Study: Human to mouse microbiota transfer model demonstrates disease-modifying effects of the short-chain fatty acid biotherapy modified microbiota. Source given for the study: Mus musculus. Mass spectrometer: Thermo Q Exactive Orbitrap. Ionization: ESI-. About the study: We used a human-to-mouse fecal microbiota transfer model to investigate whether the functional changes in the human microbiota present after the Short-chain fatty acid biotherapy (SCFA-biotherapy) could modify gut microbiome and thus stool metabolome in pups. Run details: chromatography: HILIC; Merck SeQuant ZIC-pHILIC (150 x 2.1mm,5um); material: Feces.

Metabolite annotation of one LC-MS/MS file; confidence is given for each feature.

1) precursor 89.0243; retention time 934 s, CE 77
++++ (50-100%):
59.0135 [C2H3O2- loss of CH2O]
+++ (20-50%):
71.0136 [C3H3O2- loss of H2O], 89.0243 [precursor], 72.9928 [C2HO3- loss of CH4]
++ (5-20%):
58.0056
+ (0-5%):
60.0167, 80.0577
Result: The ion is C3H5O3-. Class: Organooxygen compounds. Confidence 1.00.

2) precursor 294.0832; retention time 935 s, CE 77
++++ (50-100%):
132.0301 [C4H6NO4-]
+++ (20-50%):
88.0403 [C3H6NO2-], 80.9650
++ (5-20%):
115.0036 [C4H3O4-], 221.1540, 71.0136 [C3H3O2-], 111.0087 [C5H3O3-], 220.1466, 79.9571, 133.0338, 114.0196 [C4H4NO3-], 121.0405
+ (0-5%):
236.1060, 222.1579, 124.0404, 59.0134, 87.0086, 194.0338, 94.0296, 73.0291, 85.0293, 160.0615
Result: The ion is C10H16NO9-. Class: Carboxylic acids and derivatives. Confidence 0.99.

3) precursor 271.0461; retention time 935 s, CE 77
++++ (50-100%):
72.9928 [C2HO3-], 85.0294 [C4H5O2-], 113.0356
+++ (20-50%):
83.0500 [C5H7O-], 79.9572, 136.0769, 111.0451 [C6H7O2-], 97.0294 [C5H5O2-], 59.0135 [C2H3O2-], 123.0450 [C7H7O2-], 165.0554 [C9H9O3-], 112.0404, 124.0405, 124.0075, 80.9650, 96.0091, 127.0399 [C6H7O3-], 69.0343 [C4H5O-], 125.0246 [C6H5O3-], 84.0454, 78.9589, 139.0399 [C7H7O3-]
Result: Ion C11H11O8-, likely [M-H]- of C11H12O8; structure open. Confidence 0.96.

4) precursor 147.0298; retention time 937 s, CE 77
++++ (50-100%):
129.0192 [C5H5O4- loss of H2O], 85.0294 [C4H5O2- loss of CH2O3], 75.0085 [C2H3O3- loss of C3H4O2], 103.0400 [C4H7O3- loss of CO2]
+++ (20-50%):
89.0243 [C3H5O3- loss of C2H2O2], 101.0243 [C4H5O3- loss of CH2O2], 147.0298 [precursor]
++ (5-20%):
87.0087 [C3H3O3- loss of C2H4O2], 57.0342 [C3H5O- loss of C2H2O4], 130.0227, 71.0136 [C3H3O2- loss of C2H4O3]
+ (0-5%):
102.0558, 104.0433, 86.0327, 73.0292, 59.0133, 68.0503, 76.0119, 74.0244, 130.0510, 72.9928, 102.0276
Result: The ion is C5H7O5-. Confidence 1.00.

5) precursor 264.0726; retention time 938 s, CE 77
++++ (50-100%):
102.0559 [C4H8NO2-]
++ (5-20%):
176.0715, 144.0301 [C5H6NO4-], 80.9650, 71.0136 [C3H3O2-], 69.0343 [C4H5O-], 79.9573, 59.0135 [C2H3O2-], 220.0610, 85.0294 [C4H5O2-], 101.0241 [C4H5O3-], 111.0086 [C5H3O3-], 115.0037 [C4H3O4-], 87.0085 [C3H3O3-], 100.0401 [C4H6NO2-]
+ (0-5%):
73.0293 [C3H5O2-], 103.0591, 184.0615 [C8H10NO4- loss of CH4O4], 67.0297, 124.0400, 137.0606, 88.0403
Result: Ion C9H14NO8-, likely [M-H]- of C9H15NO8; structure open. Confidence 0.93.
